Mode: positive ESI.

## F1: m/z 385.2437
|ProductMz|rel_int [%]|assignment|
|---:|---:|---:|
|59.0497|19|C3H7O+|
|87.0442|100|C4H7O2+|
|89.0598|77|C4H9O2+|
|90.0632|3||
|103.0391|80|C4H7O3+|
|103.0754|18|C5H11O2+|
|104.0424|4||
|107.0704|3||
|121.0861|3||
|131.0704|13|C6H11O3+|
|133.0861|44||
|134.0894|3||
|147.0654|10|C6H11O4+|
|147.1019|4||
|163.0965|4||
|175.0968|5|C8H15O4+|
|177.1124|9||
|191.0915|7|C8H15O5+ (loss of C9H22O4)|
|207.1231|3||
|219.1228|2||
|235.1181|2||
|339.2025|2||
|367.1953|3||
Interpretation: C17H37O9+; most likely C17H36O9 as [M+H]+. No structure assigned. Likely class: Organooxygen compounds. RT = 2.8 min.
Candidates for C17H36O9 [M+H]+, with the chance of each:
COCCOCCOCCOCCOCCOCCOCCOCCO: 0.49
not listed: 0.51

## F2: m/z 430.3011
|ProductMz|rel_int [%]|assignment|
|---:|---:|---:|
|59.0496|6|C3H7O+|
|73.0288|43|C3H5O2+|
|87.0442|27|C4H7O2+|
|89.0599|100|C4H9O2+|
|90.0630|5||
|103.0391|50|C4H7O3+|
|103.0754|9|C5H11O2+|
|131.0707|6|C6H11O3+|
|133.0861|59||
|134.0894|4||
|147.0653|5|C6H11O4+|
|147.1018|3||
|175.0607|5|C7H11O5+|
|177.1124|12||
|191.0920|4||
|219.0871|4|C9H15O6+|
|327.2016|18|C14H31O8+ (loss of C5H13NO)|
Interpretation: C19H44NO9+; most likely C19H40O9 as [M+NH4]+. No structure assigned. Likely class: Organooxygen compounds. RT = 2.8 min

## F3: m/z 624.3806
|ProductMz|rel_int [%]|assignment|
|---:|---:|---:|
|59.0497|4||
|67.0546|2||
|69.0340|3||
|73.0288|6|C3H5O2+|
|73.0651|4||
|79.0546|5|C6H7+|
|81.0338|6|C5H5O+|
|81.0701|3||
|83.0493|5|C5H7O+|
|87.0443|100|C4H7O2+|
|88.0475|2||
|89.0599|45|C4H9O2+|
|91.0544|2||
|93.0699|2||
|95.0492|6|C6H7O+|
|97.0650|3||
|105.0701|3||
|113.0598|21|C6H9O2+|
|117.0912|4||
|131.0705|11|C6H11O3+|
|131.0853|3||
|133.0861|24||
|157.0861|4||
|175.0970|3||
|177.1125|5||
|447.3470|3||
Interpretation: Ion formula C26H58NO15+; adduct and structure open. This ion alone may not settle the call. RT = 2.9 min

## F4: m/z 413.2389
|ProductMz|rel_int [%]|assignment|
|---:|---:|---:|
|73.0288|7|C3H5O2+|
|87.0443|100|C4H7O2+|
|89.0599|27|C4H9O2+|
|103.0390|3||
|115.0756|20|C6H11O2+|
|131.0706|3||
|133.0861|13||
Interpretation: C18H37O10+; most likely C18H36O10 as [M+H]+. No structure assigned. RT = 3.0 min.
Candidates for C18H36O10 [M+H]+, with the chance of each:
CC(=O)OCCOCCOCCOCCOCCOCCOCCOCCO (in silico): 0.15
OCCOCCOCCOC=COCCOCCOCCOCCOCCO: 0.08
COC(=O)CCOCCOCCOCCOCCOCCOCCOCCO: 0.07
not listed: 0.70

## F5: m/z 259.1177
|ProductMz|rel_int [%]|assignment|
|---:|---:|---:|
|67.0546|5|C5H7+ (loss of C7H12O6)|
|69.0339|3|C4H5O+ (loss of C8H14O5)|
|73.0288|52|C3H5O2+ (loss of C9H14O4)|
|79.0546|11|C6H7+ (loss of C6H12O6)|
|81.0337|53|C5H5O+ (loss of C7H14O5)|
|81.0700|5|C6H9+ (loss of C6H10O6)|
|83.0495|8|C5H7O+ (loss of C7H12O5)|
|87.0444|23|C4H7O2+ (loss of C8H12O4)|
|89.0599|56|C4H9O2+ (loss of C8H10O4)|
|91.0543|4|C7H7+ (loss of C5H12O6)|
|93.0702|5|C7H9+ (loss of C5H10O6)|
|95.0494|3||
|97.0283|16|C5H5O2+ (loss of C7H14O4)|
|97.0651|5|C6H9O+ (loss of C6H10O5)|
|99.0442|11|C5H7O2+ (loss of C7H12O4)|
|103.0392|5|C4H7O3+ (loss of C8H12O3)|
|105.0701|5|C8H9+ (loss of C4H10O6)|
|107.0492|4|C7H7O+ (loss of C5H12O5)|
|107.0858|9|C8H11+ (loss of C4H8O6)|
|109.0285|67|C6H5O2+ (loss of C6H14O4)|
|111.0443|9|C6H7O2+ (loss of C6H12O4)|
|117.0698|3||
|119.0858|11|C9H11+ (loss of C3H8O6)|
|121.0649|3||
|125.0601|43|C7H9O2+ (loss of C5H10O4)|
|127.0394|27|C6H7O3+ (loss of C6H12O3)|
|131.0853|4||
|133.0861|27||
|133.1016|4||
|135.0444|3||
|153.0549|42|C8H9O3+ (loss of C4H10O3)|
|159.1169|8||
|171.0654|78|C8H11O4+ (loss of C4H8O2)|
|177.1272|9||
|197.0811|10|C10H13O4+ (loss of C2H6O2)|
|259.1190|100|C12H19O6+ (precursor)|
Interpretation: Best ion formula, uncertain: C12H19O6+. RT = 3.1 min

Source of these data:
MS platform: Q Exactive
Run type: blank
Method: C18 RP-UHPLC Q Exactive positive
Study: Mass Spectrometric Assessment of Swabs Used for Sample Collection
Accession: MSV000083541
